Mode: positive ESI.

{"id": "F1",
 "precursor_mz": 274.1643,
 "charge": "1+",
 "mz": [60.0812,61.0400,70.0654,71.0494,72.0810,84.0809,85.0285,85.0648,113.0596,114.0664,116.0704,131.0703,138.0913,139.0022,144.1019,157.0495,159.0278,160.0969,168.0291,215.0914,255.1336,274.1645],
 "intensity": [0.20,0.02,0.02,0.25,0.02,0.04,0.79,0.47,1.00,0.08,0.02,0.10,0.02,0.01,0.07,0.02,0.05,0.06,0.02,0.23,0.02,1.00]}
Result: Fragments are those of a acylcarnitine. Mass fits CAR 6:1;O, C13H23NO5, as [M+H]+. The places of the oxygens and of any double bond are not determined. Retention 31 s.
Peak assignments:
- 274.1645 = C13H24NO5+ precursor
- 215.0914 = C10H15O5+ (C3H9N lost)
- 160.0969 = C7H14NO3+
- 159.0278 = C6H7O5+
- 144.1019 = C7H14NO2+
- 131.0703 = C6H11O3+
- 113.0596 = C6H9O2+
- 85.0648 = C5H9O+
- 85.0285 = C4H5O2+
- 71.0494 = C4H7O+
- 60.0812 = C3H10N+

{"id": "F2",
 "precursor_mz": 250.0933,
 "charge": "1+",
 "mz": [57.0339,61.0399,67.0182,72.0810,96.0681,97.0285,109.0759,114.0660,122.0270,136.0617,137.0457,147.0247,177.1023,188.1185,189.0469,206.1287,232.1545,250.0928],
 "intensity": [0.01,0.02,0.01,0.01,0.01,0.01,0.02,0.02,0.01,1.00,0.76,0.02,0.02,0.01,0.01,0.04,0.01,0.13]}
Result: C10H12N5O3+; most likely C10H11N5O3 as [M+H]+. No structure assigned. (p = 0.87). Retention 31 s.
Possible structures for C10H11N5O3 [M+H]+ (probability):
- Nc1ncnc2c1ncn2C1OC(CO)C2OC21: 11%
- Nc1ncnc2c1ncn2C1C=C(O)C(CO)O1 (in silico): 7%
- Nc1ncnc2c1ncn2C1OC(CO)=CC1O: 6%
- 2-(6-aminopurin-9-yl)-5-methylideneoxolane-3,4-diol, C=C1OC(n2cnc3c(N)ncnc32)C(O)C1O: 3%
- not listed: 73%
Peak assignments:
- 250.0928 = C10H12N5O3+ precursor
- 137.0457 = C5H5N4O+
- 136.0617 = C5H6N5+

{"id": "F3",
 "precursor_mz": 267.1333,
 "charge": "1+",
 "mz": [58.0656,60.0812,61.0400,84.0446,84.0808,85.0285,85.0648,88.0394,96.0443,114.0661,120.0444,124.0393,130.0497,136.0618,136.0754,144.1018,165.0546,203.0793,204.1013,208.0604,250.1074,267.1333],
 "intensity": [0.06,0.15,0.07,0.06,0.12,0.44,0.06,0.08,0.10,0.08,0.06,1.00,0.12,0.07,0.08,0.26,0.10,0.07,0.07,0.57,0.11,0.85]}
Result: Ion formula probably C13H19N2O4+. This ion alone may not settle the call. (p = 0.62). Retention 31 s.
Peak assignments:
- 267.1333 = C13H19N2O4+ precursor
- 250.1074 = C13H16NO4+ (NH3 lost)
- 208.0604 = C10H10NO4+ (C3H9N lost)
- 204.1013 = C12H14NO2+ (CH5NO2 lost)
- 165.0546 = C9H9O3+
- 144.1018 = C7H14NO2+
- 136.0754 = C8H10NO+
- 130.0497 = C5H8NO3+
- 124.0393 = C6H6NO2+
- 120.0444 = C7H6NO+
- 96.0443 = C5H6NO+
- 88.0394 = C3H6NO2+
- 85.0648 = C5H9O+
- 85.0285 = C4H5O2+
- 84.0808 = C5H10N+
- 84.0446 = C4H6NO+
- 60.0812 = C3H10N+
- 58.0656 = C3H8N+

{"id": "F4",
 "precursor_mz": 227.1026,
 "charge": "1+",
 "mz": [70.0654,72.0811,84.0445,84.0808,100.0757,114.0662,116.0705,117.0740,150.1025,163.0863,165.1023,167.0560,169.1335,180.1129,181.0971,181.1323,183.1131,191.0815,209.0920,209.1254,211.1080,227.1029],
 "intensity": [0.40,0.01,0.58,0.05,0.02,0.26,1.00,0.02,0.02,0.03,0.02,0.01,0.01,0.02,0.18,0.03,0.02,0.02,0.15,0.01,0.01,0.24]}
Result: Putatively PyroGlu-Pro (C10H14N2O4, [M+H]+): O=C1CCC(C(=O)N2CCCC2C(=O)O)N1. Class: Organic acids and derivatives > Carboxylic acids and derivatives. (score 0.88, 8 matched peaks). Retention 32 s.
Peak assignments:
- 227.1029 = C10H15N2O4+ precursor
- 209.0920 = C10H13N2O3+ (H2O lost)
- 181.0971 = C9H13N2O2+ (CH2O2 lost)
- 116.0705 = C5H10NO2+
- 84.0808 = C5H10N+
- 84.0445 = C4H6NO+
- 70.0654 = C4H8N+ pyrrolinium (proline/pyrrolidine immonium)

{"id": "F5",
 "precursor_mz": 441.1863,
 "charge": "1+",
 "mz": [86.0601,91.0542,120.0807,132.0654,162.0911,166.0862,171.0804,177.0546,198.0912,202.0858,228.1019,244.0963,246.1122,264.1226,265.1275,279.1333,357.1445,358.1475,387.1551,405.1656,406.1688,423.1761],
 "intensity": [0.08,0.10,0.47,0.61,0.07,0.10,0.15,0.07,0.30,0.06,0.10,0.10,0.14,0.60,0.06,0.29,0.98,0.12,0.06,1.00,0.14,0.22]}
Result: C20H29N2O9+; most likely C20H28N2O9 as [M+H]+. No structure assigned. Class: Carboxylic acids and derivatives. (p = 0.99). Retention 32 s.
Possible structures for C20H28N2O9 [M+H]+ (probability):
- O=C(CNC(Cc1ccccc1)C(=O)N1CC(O)CC1C(=O)O)C(O)C(O)C(O)CO (in silico): 19%
- not listed: 81%
Peak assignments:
- 423.1761 = C20H27N2O8+ (H2O lost)
- 405.1656 = C20H25N2O7+ (2 H2O lost)
- 387.1551 = C20H23N2O6+ (3 H2O lost)
- 357.1445 = C19H21N2O5+ (CH8O4 lost)
- 279.1333 = C14H19N2O4+
- 264.1226 = C14H18NO4+
- 246.1122 = C14H16NO3+
- 244.0963 = C14H14NO3+
- 228.1019 = C14H14NO2+
- 202.0858 = C12H12NO2+
- 198.0912 = C13H12NO+
- 177.0546 = C10H9O3+
- 171.0804 = C12H11O+
- 166.0862 = C9H12NO2+
- 162.0911 = C10H12NO+
- 132.0654 = C5H10NO3+
- 120.0807 = C8H10N+
- 91.0542 = C7H7+
- 86.0601 = C4H8NO+

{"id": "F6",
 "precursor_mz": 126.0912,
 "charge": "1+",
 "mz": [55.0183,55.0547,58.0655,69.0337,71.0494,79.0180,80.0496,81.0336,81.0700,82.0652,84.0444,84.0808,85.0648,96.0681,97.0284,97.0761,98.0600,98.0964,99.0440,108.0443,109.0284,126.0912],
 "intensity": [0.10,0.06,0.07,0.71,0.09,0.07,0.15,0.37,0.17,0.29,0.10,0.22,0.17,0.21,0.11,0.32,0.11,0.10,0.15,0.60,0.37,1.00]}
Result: Ion formula C7H12NO+; adduct and structure open. (p = 0.97). Retention 32 s.
Peak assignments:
- 126.0912 = C7H12NO+ precursor
- 98.0964 = C6H12N+ (CO lost)
- 98.0600 = C5H8NO+ (C2H4 lost)
- 85.0648 = C5H9O+ (C2H3N lost)
- 84.0808 = C5H10N+ (C2H2O lost)
- 84.0444 = C4H6NO+ (C3H6 lost)
- 82.0652 = C5H8N+ (C2H4O lost)
- 81.0700 = C6H9+ (CH3NO lost)
- 81.0336 = C5H5O+ (C2H7N lost)
- 80.0496 = C5H6N+ (C2H6O lost)
- 71.0494 = C4H7O+ (C3H5N lost)
- 69.0337 = C4H5O+ (C3H7N lost)
- 58.0655 = C3H8N+ (C4H4O lost)
- 55.0547 = C4H7+ (C3H5NO lost)
- 55.0183 = C3H3O+ (C4H9N lost)

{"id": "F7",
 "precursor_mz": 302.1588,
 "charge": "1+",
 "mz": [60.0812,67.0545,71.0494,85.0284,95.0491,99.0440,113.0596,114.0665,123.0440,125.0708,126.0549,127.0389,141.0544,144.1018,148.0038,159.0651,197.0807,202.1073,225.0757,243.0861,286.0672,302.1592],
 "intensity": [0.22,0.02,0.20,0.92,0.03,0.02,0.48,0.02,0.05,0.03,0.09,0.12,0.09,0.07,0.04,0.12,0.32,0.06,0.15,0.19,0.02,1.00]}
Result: [M+H]+ of CAR 7:2;O2, C14H23NO6 (rule-based lipid annotation). The places of the oxygens and of any double bond are not determined. Retention 33 s.
Peak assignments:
- 302.1592 = C14H24NO6+ precursor
- 243.0861 = C11H15O6+ (C3H9N lost)
- 225.0757 = C11H13O5+ (C3H11NO lost)
- 202.1073 = C9H16NO4+
- 197.0807 = C10H13O4+
- 159.0651 = C7H11O4+
- 144.1018 = C7H14NO2+
- 141.0544 = C7H9O3+
- 127.0389 = C6H7O3+
- 126.0549 = C6H8NO2+
- 123.0440 = C7H7O2+
- 113.0596 = C6H9O2+
- 85.0284 = C4H5O2+
- 71.0494 = C4H7O+
- 60.0812 = C3H10N+

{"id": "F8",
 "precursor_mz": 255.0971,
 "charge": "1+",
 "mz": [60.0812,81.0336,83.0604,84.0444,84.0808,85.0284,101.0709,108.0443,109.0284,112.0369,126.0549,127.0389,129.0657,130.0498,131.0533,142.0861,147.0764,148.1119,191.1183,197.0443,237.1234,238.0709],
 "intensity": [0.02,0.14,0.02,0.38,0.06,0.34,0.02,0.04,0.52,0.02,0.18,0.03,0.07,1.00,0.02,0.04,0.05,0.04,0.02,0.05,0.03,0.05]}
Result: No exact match. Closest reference: a known compound, CC=CC=CC(=O)NC(CCC(N)=O)C(=O)O ([M+H]+ 241.1183), shifted by +13.9793 (+O -H2). (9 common, 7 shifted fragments) Likely C11H14N2O5, observed as [M+H]+. The link is tentative. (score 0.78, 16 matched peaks). Retention 34 s.
Peak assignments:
- 238.0709 = C11H12NO5+ (NH3 lost)
- 147.0764 = C5H11N2O3+
- 130.0498 = C5H8NO3+
- 129.0657 = C5H9N2O2+
- 126.0549 = C6H8NO2+
- 109.0284 = C6H5O2+
- 101.0709 = C4H9N2O+
- 85.0284 = C4H5O2+
- 84.0444 = C4H6NO+
- 83.0604 = C4H7N2+
- 81.0336 = C5H5O+

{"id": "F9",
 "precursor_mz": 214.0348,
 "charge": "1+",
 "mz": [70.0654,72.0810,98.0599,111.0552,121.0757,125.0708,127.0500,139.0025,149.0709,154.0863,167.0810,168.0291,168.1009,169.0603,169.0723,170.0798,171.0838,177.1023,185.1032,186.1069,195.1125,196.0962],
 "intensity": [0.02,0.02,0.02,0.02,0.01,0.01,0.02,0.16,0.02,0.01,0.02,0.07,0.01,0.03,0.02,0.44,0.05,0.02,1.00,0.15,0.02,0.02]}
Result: No annotation. Retention 34 s.

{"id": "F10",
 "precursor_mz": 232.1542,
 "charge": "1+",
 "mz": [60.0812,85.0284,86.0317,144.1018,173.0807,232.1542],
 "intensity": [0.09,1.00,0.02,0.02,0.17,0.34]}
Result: CAR 4:0, C11H21NO4, [M+H]+; acylcarnitine by its class-specific fragments. Retention 34 s.
Peak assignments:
- 232.1542 = C11H22NO4+ precursor
- 173.0807 = C8H13O4+ (C3H9N lost)
- 85.0284 = C4H5O2+
- 60.0812 = C3H10N+

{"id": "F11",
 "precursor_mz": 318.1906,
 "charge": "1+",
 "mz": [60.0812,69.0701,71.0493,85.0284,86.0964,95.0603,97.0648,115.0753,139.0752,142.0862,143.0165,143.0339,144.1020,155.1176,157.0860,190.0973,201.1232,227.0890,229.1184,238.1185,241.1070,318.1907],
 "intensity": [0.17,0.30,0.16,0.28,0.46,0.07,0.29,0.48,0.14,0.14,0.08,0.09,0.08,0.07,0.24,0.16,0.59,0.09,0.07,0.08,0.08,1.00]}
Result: [M+H]+ of CAR 8:1;O2, C15H27NO6 (rule-based lipid annotation). Retention 36 s.
Peak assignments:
- 318.1907 = C15H28NO6+ precursor
- 241.1070 = C12H17O5+ (C3H11NO lost)
- 157.0860 = C8H13O3+
- 144.1020 = C7H14NO2+
- 143.0339 = C6H7O4+
- 142.0862 = C7H12NO2+
- 139.0752 = C8H11O2+
- 115.0753 = C6H11O2+
- 97.0648 = C6H9O+
- 86.0964 = C5H12N+
- 85.0284 = C4H5O2+
- 71.0493 = C4H7O+
- 69.0701 = C5H9+
- 60.0812 = C3H10N+

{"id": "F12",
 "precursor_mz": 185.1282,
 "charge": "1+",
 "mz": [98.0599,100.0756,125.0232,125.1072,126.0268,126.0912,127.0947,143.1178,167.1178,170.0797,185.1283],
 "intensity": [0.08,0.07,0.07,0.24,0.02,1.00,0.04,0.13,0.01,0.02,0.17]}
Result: Ion formula C9H17N2O2+; adduct and structure open. Class: Pyrrolidines. (p = 1.00). Retention 37 s.
Peak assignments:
- 185.1283 = C9H17N2O2+ precursor
- 143.1178 = C7H15N2O+ (C2H2O lost)
- 126.0912 = C7H12NO+ (C2H5NO lost)
- 125.1072 = C7H13N2+ (C2H4O2 lost)
- 100.0756 = C5H10NO+ (C4H7NO lost)
- 98.0599 = C5H8NO+ (C4H9NO lost)

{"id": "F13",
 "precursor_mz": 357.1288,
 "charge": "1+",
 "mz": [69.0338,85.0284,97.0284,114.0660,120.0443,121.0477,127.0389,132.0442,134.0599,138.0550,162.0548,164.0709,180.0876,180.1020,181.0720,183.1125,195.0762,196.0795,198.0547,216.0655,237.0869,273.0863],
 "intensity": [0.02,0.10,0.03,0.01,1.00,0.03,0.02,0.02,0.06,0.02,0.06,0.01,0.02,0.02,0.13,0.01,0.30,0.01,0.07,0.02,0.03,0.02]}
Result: C15H21N2O8+; most likely C15H20N2O8 as [M+H]+. No structure assigned. (p = 0.92). Retention 37 s.
Possible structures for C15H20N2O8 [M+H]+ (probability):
- O=C(O)CNC(=O)c1ccccc1NC1OC(CO)C(O)C(O)C1O (in silico): 13%
- O=C(O)CNC(=O)c1ccc(NC2OC(CO)C(O)C(O)C2O)cc1 (in silico): 3%
- not listed: 84%
Peak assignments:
- 198.0547 = C12H8NO2+
- 195.0762 = C9H11N2O3+
- 162.0548 = C9H8NO2+
- 134.0599 = C8H8NO+
- 120.0443 = C7H6NO+
- 85.0284 = C4H5O2+

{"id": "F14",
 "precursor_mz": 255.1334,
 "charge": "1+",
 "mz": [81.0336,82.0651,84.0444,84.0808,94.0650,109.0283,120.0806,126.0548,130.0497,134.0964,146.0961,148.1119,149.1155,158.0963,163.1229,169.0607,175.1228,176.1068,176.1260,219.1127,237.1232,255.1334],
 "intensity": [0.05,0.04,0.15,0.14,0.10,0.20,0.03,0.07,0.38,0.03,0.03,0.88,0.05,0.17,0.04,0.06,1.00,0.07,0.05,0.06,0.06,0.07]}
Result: C12H19N2O4+; most likely C12H18N2O4 as [M+H]+. No structure assigned. (p = 0.96). Retention 37 s.
Possible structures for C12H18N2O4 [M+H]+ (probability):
- pyrraline, NC(CCCCn1c(C=O)ccc1CO)C(=O)O: 21%
- CCC=CC=CC(=O)NC(CCC(N)=O)C(=O)O (in silico): 3%
- not listed: 76%
Peak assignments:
- 255.1334 = C12H19N2O4+ precursor
- 237.1232 = C12H17N2O3+ (H2O lost)
- 219.1127 = C12H15N2O2+ (2 H2O lost)
- 176.1068 = C11H14NO+ (CH5NO3 lost)
- 175.1228 = C11H15N2+ (CH4O4 lost)
- 169.0607 = C7H9N2O3+ (C5H10O lost)
- 163.1229 = C10H15N2+ (C2H4O4 lost)
- 158.0963 = C11H12N+ (CH7NO4 lost)
- 148.1119 = C10H14N+
- 130.0497 = C5H8NO3+
- 126.0548 = C6H8NO2+
- 109.0283 = C6H5O2+
- 94.0650 = C6H8N+
- 84.0808 = C5H10N+
- 84.0444 = C4H6NO+
- 81.0336 = C5H5O+

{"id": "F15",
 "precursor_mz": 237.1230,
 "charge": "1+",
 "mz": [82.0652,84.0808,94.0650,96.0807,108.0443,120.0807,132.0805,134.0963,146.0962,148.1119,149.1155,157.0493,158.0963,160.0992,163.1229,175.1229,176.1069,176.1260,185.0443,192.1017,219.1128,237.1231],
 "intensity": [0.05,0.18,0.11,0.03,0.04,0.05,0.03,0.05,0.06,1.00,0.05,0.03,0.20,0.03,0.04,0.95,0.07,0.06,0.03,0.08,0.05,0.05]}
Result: Ion formula C12H17N2O3+; adduct and structure open. (p = 1.00). Retention 37 s.
Possible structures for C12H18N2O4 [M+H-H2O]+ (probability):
- pyrraline, NC(CCCCn1c(C=O)ccc1CO)C(=O)O: 25%
- not listed: 75%
Peak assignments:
- 237.1231 = C12H17N2O3+ precursor
- 219.1128 = C12H15N2O2+ (H2O lost)
- 192.1017 = C11H14NO2+ (CH3NO lost)
- 176.1069 = C11H14NO+ (CH3NO2 lost)
- 175.1229 = C11H15N2+ (CH2O3 lost)
- 158.0963 = C11H12N+ (CH5NO3 lost)
- 148.1119 = C10H14N+ (C2H3NO3 lost)
- 146.0962 = C10H12N+ (C2H5NO3 lost)
- 134.0963 = C9H12N+
- 120.0807 = C8H10N+
- 108.0443 = C6H6NO+
- 94.0650 = C6H8N+
- 84.0808 = C5H10N+
- 82.0652 = C5H8N+

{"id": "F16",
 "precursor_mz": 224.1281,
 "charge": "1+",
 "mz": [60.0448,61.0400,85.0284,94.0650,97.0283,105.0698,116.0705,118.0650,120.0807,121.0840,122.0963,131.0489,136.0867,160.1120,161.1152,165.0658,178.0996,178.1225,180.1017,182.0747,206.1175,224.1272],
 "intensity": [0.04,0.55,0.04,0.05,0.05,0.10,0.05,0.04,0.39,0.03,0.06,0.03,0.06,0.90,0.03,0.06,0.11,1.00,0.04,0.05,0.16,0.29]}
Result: Ion formula C12H18NO3+; adduct and structure open. (p = 1.00). Retention 38 s.
Peak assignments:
- 224.1272 = C12H18NO3+ precursor
- 206.1175 = C12H16NO2+ (H2O lost)
- 180.1017 = C10H14NO2+ (C2H4O lost)
- 178.1225 = C11H16NO+ (CH2O2 lost)
- 178.0996 = C11H14O2+•
- 160.1120 = C11H14N+ (CH2O2 + H2O lost)
- 122.0963 = C8H12N+
- 120.0807 = C8H10N+
- 118.0650 = C8H8N+
- 116.0705 = C5H10NO2+
- 105.0698 = C8H9+
- 97.0283 = C5H5O2+
- 94.0650 = C6H8N+
- 85.0284 = C4H5O2+

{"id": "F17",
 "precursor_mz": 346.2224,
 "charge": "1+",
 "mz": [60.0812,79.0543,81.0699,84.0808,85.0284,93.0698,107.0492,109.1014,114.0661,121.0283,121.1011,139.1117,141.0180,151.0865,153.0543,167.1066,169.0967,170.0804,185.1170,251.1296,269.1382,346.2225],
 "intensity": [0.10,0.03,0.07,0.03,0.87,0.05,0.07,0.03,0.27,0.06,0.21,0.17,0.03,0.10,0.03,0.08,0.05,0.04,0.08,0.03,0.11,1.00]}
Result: acylcarnitine; CAR 10:1;O2; C17H31NO6; [M+H]+. Retention 39 s.
Peak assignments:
- 346.2225 = C17H32NO6+ precursor
- 269.1382 = C14H21O5+ (C3H11NO lost)
- 185.1170 = C10H17O3+
- 170.0804 = C8H12NO3+
- 167.1066 = C10H15O2+
- 139.1117 = C9H15O+
- 121.1011 = C9H13+
- 121.0283 = C7H5O2+
- 107.0492 = C7H7O+
- 93.0698 = C7H9+
- 85.0284 = C4H5O2+
- 81.0699 = C6H9+
- 60.0812 = C3H10N+

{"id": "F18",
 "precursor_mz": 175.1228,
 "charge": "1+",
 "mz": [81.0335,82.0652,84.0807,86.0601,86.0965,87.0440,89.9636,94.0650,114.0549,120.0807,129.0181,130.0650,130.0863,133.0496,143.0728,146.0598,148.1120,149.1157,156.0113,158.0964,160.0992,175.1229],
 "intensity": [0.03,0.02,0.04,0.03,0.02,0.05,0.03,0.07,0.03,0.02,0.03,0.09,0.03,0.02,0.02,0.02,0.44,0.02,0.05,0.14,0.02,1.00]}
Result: Ion formula C11H15N2+; adduct and structure open. Possibly formed in the source. (p = 1.00). Retention 39 s.
Peak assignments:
- 175.1229 = C11H15N2+ precursor
- 158.0964 = C11H12N+ (NH3 lost)
- 148.1120 = C10H14N+ (HCN lost)
- 130.0650 = C9H8N+ (C2H7N lost)
- 94.0650 = C6H8N+ (C5H7N lost)
- 84.0807 = C5H10N+ (C6H5N lost)
- 82.0652 = C5H8N+ (C6H7N lost)

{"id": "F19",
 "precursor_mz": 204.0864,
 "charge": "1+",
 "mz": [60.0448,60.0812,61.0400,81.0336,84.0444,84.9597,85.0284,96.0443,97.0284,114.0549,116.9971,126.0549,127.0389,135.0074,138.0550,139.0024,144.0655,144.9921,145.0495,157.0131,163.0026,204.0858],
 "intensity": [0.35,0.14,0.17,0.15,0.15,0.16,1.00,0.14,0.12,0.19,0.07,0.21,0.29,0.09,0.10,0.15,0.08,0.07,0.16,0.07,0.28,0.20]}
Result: Ion formula C8H14NO5+; adduct and structure open. (p = 1.00). Retention 41 s.
Peak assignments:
- 204.0858 = C8H14NO5+ precursor
- 145.0495 = C6H9O4+ (C2H5NO lost)
- 144.0655 = C6H10NO3+ (C2H4O2 lost)
- 138.0550 = C7H8NO2+ (CH6O3 lost)
- 127.0389 = C6H7O3+ (C2H7NO2 lost)
- 126.0549 = C6H8NO2+ (C2H6O3 lost)
- 114.0549 = C5H8NO2+ (C3H6O3 lost)
- 97.0284 = C5H5O2+
- 96.0443 = C5H6NO+
- 85.0284 = C4H5O2+
- 84.0444 = C4H6NO+
- 81.0336 = C5H5O+
- 60.0812 = C3H10N+
- 60.0448 = C2H6NO+

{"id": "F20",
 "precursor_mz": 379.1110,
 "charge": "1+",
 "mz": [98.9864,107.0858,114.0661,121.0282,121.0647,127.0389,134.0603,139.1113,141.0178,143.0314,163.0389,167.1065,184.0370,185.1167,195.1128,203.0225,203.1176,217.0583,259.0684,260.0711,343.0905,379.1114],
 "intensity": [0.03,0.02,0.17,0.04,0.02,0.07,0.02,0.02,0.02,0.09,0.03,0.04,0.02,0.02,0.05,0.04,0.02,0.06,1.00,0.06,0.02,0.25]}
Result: C15H20N2NaO8+; most likely C15H20N2O8 as [M+Na]+. No structure assigned. (p = 0.96). Retention 42 s.
Peak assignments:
- 379.1114 = C15H20N2NaO8+ precursor
- 259.0684 = C11H12N2NaO4+
- 217.0583 = C9H10N2NaO3+
- 195.1128 = C10H15N2O2+
- 167.1065 = C10H15O2+
- 143.0314 = C4H8NaO4+
- 127.0389 = C6H7O3+
- 121.0282 = C7H5O2+

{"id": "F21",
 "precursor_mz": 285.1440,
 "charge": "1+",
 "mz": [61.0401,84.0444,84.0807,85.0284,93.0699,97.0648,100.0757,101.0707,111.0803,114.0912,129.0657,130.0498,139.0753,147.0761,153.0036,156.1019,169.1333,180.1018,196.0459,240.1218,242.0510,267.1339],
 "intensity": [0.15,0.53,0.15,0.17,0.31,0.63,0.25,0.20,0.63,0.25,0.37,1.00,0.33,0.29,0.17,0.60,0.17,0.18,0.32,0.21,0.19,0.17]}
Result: Ion formula probably C13H21N2O5+. (p = 0.56). Retention 42 s.
Peak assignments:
- 267.1339 = C13H19N2O4+ (H2O lost)
- 180.1018 = C10H14NO2+
- 169.1333 = C9H17N2O+
- 156.1019 = C8H14NO2+
- 147.0761 = C5H11N2O3+
- 139.0753 = C8H11O2+
- 130.0498 = C5H8NO3+
- 129.0657 = C5H9N2O2+
- 114.0912 = C6H12NO+
- 111.0803 = C7H11O+
- 101.0707 = C4H9N2O+
- 100.0757 = C5H10NO+
- 97.0648 = C6H9O+
- 93.0699 = C7H9+
- 85.0284 = C4H5O2+
- 84.0807 = C5H10N+
- 84.0444 = C4H6NO+

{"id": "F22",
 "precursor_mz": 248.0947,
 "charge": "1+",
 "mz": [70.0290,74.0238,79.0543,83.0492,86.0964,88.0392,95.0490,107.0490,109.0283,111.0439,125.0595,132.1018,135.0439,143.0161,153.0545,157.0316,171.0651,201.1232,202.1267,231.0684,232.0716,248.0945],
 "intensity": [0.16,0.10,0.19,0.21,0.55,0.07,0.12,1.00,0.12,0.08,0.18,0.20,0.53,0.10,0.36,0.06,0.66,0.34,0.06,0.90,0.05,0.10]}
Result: Ion formula C10H18NO4S+; adduct and structure open. (p = 0.97). Retention 42 s.
Peak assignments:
- 248.0945 = C10H18NO4S+ precursor
- 231.0684 = C10H15O4S+ (NH3 lost)
- 171.0651 = C8H11O4+ (C2H7NS lost)
- 157.0316 = C7H9O2S+ (C3H9NO2 lost)
- 153.0545 = C8H9O3+ (C2H9NOS lost)
- 143.0161 = C6H7O2S+
- 135.0439 = C8H7O2+
- 125.0595 = C7H9O2+
- 111.0439 = C6H7O2+
- 109.0283 = C6H5O2+
- 107.0490 = C7H7O+
- 95.0490 = C6H7O+
- 83.0492 = C5H7O+
- 79.0543 = C6H7+

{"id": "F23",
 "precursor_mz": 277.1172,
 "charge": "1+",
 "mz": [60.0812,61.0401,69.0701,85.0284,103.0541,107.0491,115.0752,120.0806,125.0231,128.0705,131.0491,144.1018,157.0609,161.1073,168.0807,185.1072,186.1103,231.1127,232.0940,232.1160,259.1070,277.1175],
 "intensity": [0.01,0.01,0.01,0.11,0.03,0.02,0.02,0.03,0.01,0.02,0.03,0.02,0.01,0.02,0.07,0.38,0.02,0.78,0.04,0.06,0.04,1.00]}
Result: C14H17N2O4+; most likely C14H16N2O4 as [M+H]+. No structure assigned. Class: Carboxylic acids and derivatives. (p = 0.94). Retention 42 s.
Possible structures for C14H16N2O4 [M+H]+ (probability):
- N#CCCC(NC(Cc1ccccc1)C(=O)O)C(=O)O (in silico): 16%
- not listed: 84%
Peak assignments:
- 277.1175 = C14H17N2O4+ precursor
- 259.1070 = C14H15N2O3+ (H2O lost)
- 231.1127 = C13H15N2O2+ (CH2O2 lost)
- 185.1072 = C12H13N2+ (C2H4O4 lost)
- 168.0807 = C12H10N+
- 131.0491 = C9H7O+
- 85.0284 = C4H5O2+

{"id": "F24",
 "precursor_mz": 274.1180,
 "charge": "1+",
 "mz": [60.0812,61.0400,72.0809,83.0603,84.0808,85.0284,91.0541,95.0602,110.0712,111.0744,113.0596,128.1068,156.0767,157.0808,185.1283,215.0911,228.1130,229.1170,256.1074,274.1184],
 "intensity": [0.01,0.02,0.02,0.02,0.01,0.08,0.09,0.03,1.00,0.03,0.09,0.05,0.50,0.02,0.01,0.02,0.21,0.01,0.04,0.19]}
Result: C14H15N3O3, [M+H]+, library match (level 2). SMILES O=C(Cc1ccccc1)NC(Cc1cnc[nH]1)C(=O)O. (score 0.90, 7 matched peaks). Retention 42 s.
Peak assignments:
- 274.1184 = C14H16N3O3+ precursor
- 256.1074 = C14H14N3O2+ (H2O lost)
- 228.1130 = C13H14N3O+ (CH2O2 lost)
- 156.0767 = C6H10N3O2+
- 110.0712 = C5H8N3+ histidine immonium
- 95.0602 = C5H7N2+
- 91.0541 = C7H7+ benzyl/tropylium
- 83.0603 = C4H7N2+

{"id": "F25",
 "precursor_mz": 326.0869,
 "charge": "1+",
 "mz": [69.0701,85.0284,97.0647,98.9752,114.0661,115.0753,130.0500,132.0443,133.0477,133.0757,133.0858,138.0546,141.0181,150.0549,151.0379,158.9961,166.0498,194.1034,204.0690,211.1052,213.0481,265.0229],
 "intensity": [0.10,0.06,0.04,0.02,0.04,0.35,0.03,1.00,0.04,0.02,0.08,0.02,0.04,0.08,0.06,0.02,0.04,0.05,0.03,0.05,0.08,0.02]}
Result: C14H16NO8+; most likely C14H15NO8 as [M+H]+. No structure assigned. (p = 0.92). Retention 43 s.
Possible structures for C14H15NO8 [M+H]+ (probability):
- O=C1Nc2ccccc2C1OC1OC(C(=O)O)C(O)C(O)C1O (in silico): 8%
- Dihyroxy-1H-indole glucuronide I, O=C(O)C1OC(Oc2cc3[nH]ccc3cc2O)C(O)C(O)C1O: 3%
- not listed: 89%
Peak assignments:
- 166.0498 = C8H8NO3+
- 151.0379 = C8H7O3+
- 150.0549 = C8H8NO2+
- 141.0181 = C6H5O4+
- 132.0443 = C8H6NO+
- 115.0753 = C6H11O2+
- 85.0284 = C4H5O2+
- 69.0701 = C5H9+

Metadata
Source: Homo sapiens
Acquired on: Q Exactive
Sample: clinical group: type 1 diabetes, overweight; method: C18 RP-UHPLC, positive mode, Q Exactive; material: urine
Project: IIN - Seed Urine Data
